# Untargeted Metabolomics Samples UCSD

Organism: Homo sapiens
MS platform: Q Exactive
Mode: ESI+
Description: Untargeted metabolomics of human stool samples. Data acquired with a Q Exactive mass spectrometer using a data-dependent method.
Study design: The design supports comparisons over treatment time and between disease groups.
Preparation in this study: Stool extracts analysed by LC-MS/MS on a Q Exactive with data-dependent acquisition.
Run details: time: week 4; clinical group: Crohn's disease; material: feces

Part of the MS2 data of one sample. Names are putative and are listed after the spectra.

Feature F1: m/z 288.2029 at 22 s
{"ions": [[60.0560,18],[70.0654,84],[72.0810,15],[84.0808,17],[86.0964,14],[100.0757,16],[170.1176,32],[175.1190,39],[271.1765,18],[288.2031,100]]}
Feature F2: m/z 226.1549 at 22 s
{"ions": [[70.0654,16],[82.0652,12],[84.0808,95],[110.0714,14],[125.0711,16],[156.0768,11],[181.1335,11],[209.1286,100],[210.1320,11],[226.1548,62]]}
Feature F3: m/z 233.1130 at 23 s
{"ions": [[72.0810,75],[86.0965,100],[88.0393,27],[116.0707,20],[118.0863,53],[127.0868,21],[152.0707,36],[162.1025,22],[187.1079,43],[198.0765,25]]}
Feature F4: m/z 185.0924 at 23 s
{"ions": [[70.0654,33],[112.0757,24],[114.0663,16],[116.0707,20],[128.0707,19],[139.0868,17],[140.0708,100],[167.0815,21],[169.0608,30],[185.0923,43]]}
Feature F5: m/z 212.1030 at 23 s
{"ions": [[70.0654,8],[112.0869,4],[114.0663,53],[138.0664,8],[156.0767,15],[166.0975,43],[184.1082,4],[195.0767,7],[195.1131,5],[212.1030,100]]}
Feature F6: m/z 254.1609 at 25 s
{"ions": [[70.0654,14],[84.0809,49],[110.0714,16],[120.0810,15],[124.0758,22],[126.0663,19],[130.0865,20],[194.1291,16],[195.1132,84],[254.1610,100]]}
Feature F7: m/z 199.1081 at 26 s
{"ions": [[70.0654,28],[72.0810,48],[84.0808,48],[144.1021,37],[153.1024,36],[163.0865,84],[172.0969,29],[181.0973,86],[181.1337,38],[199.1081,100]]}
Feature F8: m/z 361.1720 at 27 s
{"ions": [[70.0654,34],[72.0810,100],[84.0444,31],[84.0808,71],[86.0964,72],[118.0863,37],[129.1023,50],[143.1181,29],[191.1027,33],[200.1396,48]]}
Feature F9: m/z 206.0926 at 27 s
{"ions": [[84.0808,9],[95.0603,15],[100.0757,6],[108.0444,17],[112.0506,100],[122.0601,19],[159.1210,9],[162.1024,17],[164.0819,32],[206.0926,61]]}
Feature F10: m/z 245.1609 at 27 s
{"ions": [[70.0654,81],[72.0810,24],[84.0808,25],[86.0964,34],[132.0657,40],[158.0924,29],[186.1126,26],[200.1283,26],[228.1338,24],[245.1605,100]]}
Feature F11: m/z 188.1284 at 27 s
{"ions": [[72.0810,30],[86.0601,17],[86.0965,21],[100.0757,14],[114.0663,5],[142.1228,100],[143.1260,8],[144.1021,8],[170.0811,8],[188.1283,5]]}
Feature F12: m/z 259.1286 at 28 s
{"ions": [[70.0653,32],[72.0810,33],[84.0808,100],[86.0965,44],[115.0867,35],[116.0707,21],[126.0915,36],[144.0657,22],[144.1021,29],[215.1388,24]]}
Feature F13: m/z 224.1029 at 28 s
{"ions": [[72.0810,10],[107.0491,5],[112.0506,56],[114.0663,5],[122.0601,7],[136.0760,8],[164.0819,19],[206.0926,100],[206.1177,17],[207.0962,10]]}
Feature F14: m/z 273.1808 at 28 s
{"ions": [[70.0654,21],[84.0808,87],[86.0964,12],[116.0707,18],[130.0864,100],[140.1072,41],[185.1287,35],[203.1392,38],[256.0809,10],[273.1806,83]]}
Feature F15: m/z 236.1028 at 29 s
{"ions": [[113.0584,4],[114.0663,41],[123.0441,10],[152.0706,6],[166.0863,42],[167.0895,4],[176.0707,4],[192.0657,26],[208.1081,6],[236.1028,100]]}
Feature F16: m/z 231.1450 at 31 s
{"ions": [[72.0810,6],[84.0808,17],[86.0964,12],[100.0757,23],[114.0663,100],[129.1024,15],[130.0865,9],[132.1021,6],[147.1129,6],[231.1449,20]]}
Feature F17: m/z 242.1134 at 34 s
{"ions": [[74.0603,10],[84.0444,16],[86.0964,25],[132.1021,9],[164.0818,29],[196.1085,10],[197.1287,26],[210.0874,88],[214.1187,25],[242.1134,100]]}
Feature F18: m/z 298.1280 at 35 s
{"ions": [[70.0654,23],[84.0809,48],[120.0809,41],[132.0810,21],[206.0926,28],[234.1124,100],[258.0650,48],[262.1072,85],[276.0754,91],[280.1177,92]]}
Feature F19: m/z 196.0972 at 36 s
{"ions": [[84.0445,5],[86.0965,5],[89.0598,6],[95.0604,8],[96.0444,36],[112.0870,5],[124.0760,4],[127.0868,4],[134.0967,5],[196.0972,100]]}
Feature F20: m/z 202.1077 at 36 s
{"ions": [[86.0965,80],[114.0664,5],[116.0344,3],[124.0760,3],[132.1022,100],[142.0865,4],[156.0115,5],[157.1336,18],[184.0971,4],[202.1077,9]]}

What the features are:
F1 (288.2029): Likely formula C12H25N5O3 ([M+H]+, ion C12H26N5O3+). Class: Carboxylic acids and derivatives.
Peak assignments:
  70.0654 C4H8N+
  72.0810 C4H10N+
  84.0808 C5H10N+
  86.0964 C5H12N+
  100.0757 C5H10NO+
  170.1176 C9H16NO2+
  175.1190 C6H15N4O2+
  271.1765 C12H23N4O3+
  288.2031 C12H26N5O3+ precursor
Candidates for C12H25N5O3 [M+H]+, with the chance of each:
  Arginylleucine, CC(C)CC(NC(=O)C(N)CCCNC(=N)N)C(=O)O: 0.07
  CCC(C)C(NC(=O)C(N)CCCN=C(N)N)C(=O)O: 0.06
  something else: 0.87
F2 (226.1549): Likely formula C11H19N3O2 ([M+H]+, ion C11H20N3O2+). Estimated probability 0.84.
Peak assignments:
  70.0654 C4H8N+
  82.0652 C5H8N+
  84.0808 C5H10N+
  110.0714 C5H8N3+
  125.0711 C6H9N2O+
  156.0768 C6H10N3O2+
  181.1335 C10H17N2O+
  209.1286 C11H17N2O2+
  226.1548 C11H20N3O2+ precursor
Candidates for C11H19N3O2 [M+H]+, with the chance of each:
  NCCCCC1NC(=O)C2CCCN2C1=O: 0.11
  1-[(2R)-piperidine-2-carbonyl]pyrrolidine-2-carboxamide, NC(=O)C1CCCN1C(=O)C1CCCCN1: 0.05
  something else: 0.84
F3 (233.1130): Likely formula C9H16N2O5 ([M+H]+, ion C9H17N2O5+). Class: Carboxylic acids and derivatives. Estimated probability 0.94.
Peak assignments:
  72.0810 C4H10N+
  86.0965 C5H12N+
  88.0393 C3H6NO2+
  116.0707 C5H10NO2+
  118.0863 C5H12NO2+
  127.0868 C6H11N2O+
  152.0707 C8H10NO2+
  187.1079 C8H15N2O3+
  198.0765 C9H12NO4+
Candidates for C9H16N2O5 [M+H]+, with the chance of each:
  Aspartyl-Valine, CC(C)C(NC(=O)C(N)CC(=O)O)C(=O)O: 0.18
  something else: 0.82
F4 (185.0924): Ion formula C8H13N2O3+; adduct and structure open. Estimated probability 0.98.
Peak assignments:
  70.0654 C4H8N+
  112.0757 C6H10NO+
  116.0707 C5H10NO2+
  128.0707 C6H10NO2+
  139.0868 C7H11N2O+
  140.0708 C7H10NO2+
  167.0815 C8H11N2O2+
  169.0608 C7H9N2O3+
  185.0923 C8H13N2O3+ precursor
F5 (212.1030): Likely formula C9H13N3O3 ([M+H]+, ion C9H14N3O3+).
Peak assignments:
  70.0654 C4H8N+
  112.0869 C5H10N3+
  114.0663 C4H8N3O+
  138.0664 C6H8N3O+
  156.0767 C6H10N3O2+
  166.0975 C8H12N3O+
  184.1082 C8H14N3O2+
  195.0767 C9H11N2O3+
  212.1030 C9H14N3O3+ precursor
F6 (254.1609): Tentative composition C11H20N5O2+. Estimated probability 0.74.
Peak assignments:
  70.0654 C4H8N+
  84.0809 C5H10N+
  110.0714 C5H8N3+
  120.0810 C8H10N+
  124.0758 C7H10NO+
  126.0663 C5H8N3O+
  130.0865 C6H12NO2+
  194.1291 C10H16N3O+
  195.1132 C10H15N2O2+
  254.1610 C11H20N5O2+ precursor
F7 (199.1081): Likely formula C9H14N2O3 ([M+H]+, ion C9H15N2O3+).
Peak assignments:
  70.0654 C4H8N+
  72.0810 C4H10N+
  84.0808 C5H10N+
  144.1021 C7H14NO2+
  153.1024 C8H13N2O+
  163.0865 C9H11N2O+
  172.0969 C8H14NO3+
  181.0973 C9H13N2O2+
  199.1081 C9H15N2O3+ precursor
Candidates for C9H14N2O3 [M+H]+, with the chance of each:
  2-Methyl-3-(2',3',4'-trihydroxybutyl)pyrazine, Cc1nccnc1CC(O)C(O)CO: 0.08
  4-(6-methylpyrazin-2-yl)butane-1,2,3-triol, Cc1cncc(CC(O)C(O)CO)n1: 0.04
  something else: 0.88
F8 (361.1720): Likely formula C14H24N4O7 ([M+H]+, ion C14H25N4O7+).
Peak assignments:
  70.0654 C4H8N+
  72.0810 C4H10N+
  84.0444 C4H6NO+
  84.0808 C5H10N+
  86.0964 C5H12N+
  118.0863 C5H12NO2+
  129.1023 C6H13N2O+
  143.1181 C7H15N2O+
  191.1027 C7H15N2O4+
  200.1396 C9H18N3O2+
F9 (206.0926): Tentative composition C10H12N3O2+.
Peak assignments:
  95.0603 C5H7N2+
  108.0444 C6H6NO+
  112.0506 C4H6N3O+
  122.0601 C7H8NO+
  162.1024 C9H12N3+
  164.0819 C8H10N3O+
  206.0926 C10H12N3O2+ precursor
F10 (245.1609): Likely formula C10H20N4O3 ([M+H]+, ion C10H21N4O3+). Estimated probability 0.82.
Peak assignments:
  70.0654 C4H8N+
  72.0810 C4H10N+
  84.0808 C5H10N+
  86.0964 C5H12N+
  132.0657 C5H10NO3+
  158.0924 C6H12N3O2+
  186.1126 C9H16NO3+
  228.1338 C10H18N3O3+
  245.1605 C10H21N4O3+ precursor
F11 (188.1284): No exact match. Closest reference: a known compound, CCC=CC(=O)NC(C(=O)O)C(C)C ([M+H]+ 200.1281), shifted by -12.0000 (-C). So [M+H]+ of C9H17NO3. Treat the relationship as a lead only.
Peak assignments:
  72.0810 C4H10N+
  86.0601 C4H8NO+
  86.0965 C5H12N+
  100.0757 C5H10NO+
  142.1228 C8H16NO+
  144.1021 C7H14NO2+
  188.1283 C9H18NO3+ precursor
F12 (259.1286): Likely formula C11H18N2O5 ([M+H]+, ion C11H19N2O5+). Estimated probability 0.89.
Peak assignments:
  70.0653 C4H8N+
  72.0810 C4H10N+
  84.0808 C5H10N+
  86.0965 C5H12N+
  115.0867 C5H11N2O+
  116.0707 C5H10NO2+
  126.0915 C7H12NO+
  144.0657 C6H10NO3+
  144.1021 C7H14NO2+
  215.1388 C10H19N2O3+
F13 (224.1029): Likely formula C10H13N3O3 ([M+H]+, ion C10H14N3O3+).
Peak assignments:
  72.0810 C4H10N+
  107.0491 C7H7O+
  112.0506 C4H6N3O+
  114.0663 C4H8N3O+
  122.0601 C7H8NO+
  136.0760 C8H10NO+
  164.0819 C8H10N3O+
  206.0926 C10H12N3O2+
F14 (273.1808): Likely formula C13H24N2O4 ([M+H]+, ion C13H25N2O4+). Estimated probability 0.96.
Peak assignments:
  70.0654 C4H8N+
  84.0808 C5H10N+
  86.0964 C5H12N+
  116.0707 C5H10NO2+
  130.0864 C6H12NO2+
  140.1072 C8H14NO+
  185.1287 C9H17N2O2+
  203.1392 C9H19N2O3+
  273.1806 C13H25N2O4+ precursor
Candidates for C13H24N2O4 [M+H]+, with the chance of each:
  CCCC(=O)NC(CCCCNC(=O)CC)C(=O)O (in silico): 0.10
  CCCC(=O)NCCCCC(NC(=O)CC)C(=O)O (in silico): 0.05
  something else: 0.85
F15 (236.1028): Likely formula C11H13N3O3 ([M+H]+, ion C11H14N3O3+). Estimated probability 0.93.
Peak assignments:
  114.0663 C4H8N3O+
  123.0441 C7H7O2+
  152.0706 C8H10NO2+
  166.0863 C9H12NO2+
  176.0707 C10H10NO2+
  192.0657 C10H10NO3+
  208.1081 C10H14N3O2+
  236.1028 C11H14N3O3+ precursor
Candidates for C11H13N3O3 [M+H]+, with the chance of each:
  CN1C(N)=NC(=O)C1Cc1ccc(O)c(O)c1 (in silico): 0.21
  something else: 0.79
F16 (231.1450): Likely formula C9H18N4O3 ([M+H]+, ion C9H19N4O3+). Class: Carboxylic acids and derivatives.
Peak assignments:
  72.0810 C4H10N+
  84.0808 C5H10N+
  86.0964 C5H12N+
  100.0757 C5H10NO+
  114.0663 C4H8N3O+
  129.1024 C6H13N2O+
  130.0865 C6H12NO2+
  132.1021 C6H14NO2+
  147.1129 C6H15N2O2+
  231.1449 C9H19N4O3+ precursor
Candidates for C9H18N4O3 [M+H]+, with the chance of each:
  CC(C)C(NC(=O)CN(C)C(=N)N)C(=O)O: 0.19
  CC(NC(=N)N)C(=O)NC(C(=O)O)C(C)C (in silico): 0.05
  something else: 0.76
F17 (242.1134): Likely formula C10H15N3O4 ([M+H]+, ion C10H16N3O4+).
Peak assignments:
  74.0603 C3H8NO+
  84.0444 C4H6NO+
  86.0964 C5H12N+
  132.1021 C6H14NO2+
  164.0818 C8H10N3O+
  196.1085 C9H14N3O2+
  210.0874 C9H12N3O3+
  214.1187 C9H16N3O3+
  242.1134 C10H16N3O4+ precursor
Candidates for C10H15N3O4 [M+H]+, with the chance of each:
  COCCC(=O)NC(Cc1cnc[nH]1)C(=O)O: 0.34
  2-imino-3-methylene-5-(carboxy-threoninyl)pyrrolidine, C=C1CC(C(=O)NC(C(=O)O)C(C)O)NC1=N: 0.04
  something else: 0.62
F18 (298.1280): Likely formula C14H19NO6 ([M+H]+, ion C14H20NO6+). Class: Carboxylic acids and derivatives. Estimated probability 0.97.
Peak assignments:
  70.0654 C4H8N+
  84.0809 C5H10N+
  120.0809 C8H10N+
  132.0810 C9H10N+
  234.1124 C13H16NO3+
  262.1072 C14H16NO4+
  280.1177 C14H18NO5+
Candidates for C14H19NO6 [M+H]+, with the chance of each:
  O=C(O)C(Cc1ccccc1)NCC(=O)C(O)C(O)CO: 0.09
  O=C(O)C(Cc1ccccc1)NCC1(O)OCC(O)C1O: 0.06
  something else: 0.85
F19 (196.0972): Ion formula C10H14NO3+; adduct and structure open.
Peak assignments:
  84.0445 C4H6NO+
  89.0598 C4H9O2+
  96.0444 C5H6NO+
  124.0760 C7H10NO+
  134.0967 C9H12N+
  196.0972 C10H14NO3+ precursor
F20 (202.1077): Ion formula C9H16NO4+; adduct and structure open. Estimated probability 0.95.
Peak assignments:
  86.0965 C5H12N+
  132.1022 C6H14NO2+
  142.0865 C7H12NO2+
  184.0971 C9H14NO3+
  202.1077 C9H16NO4+ precursor
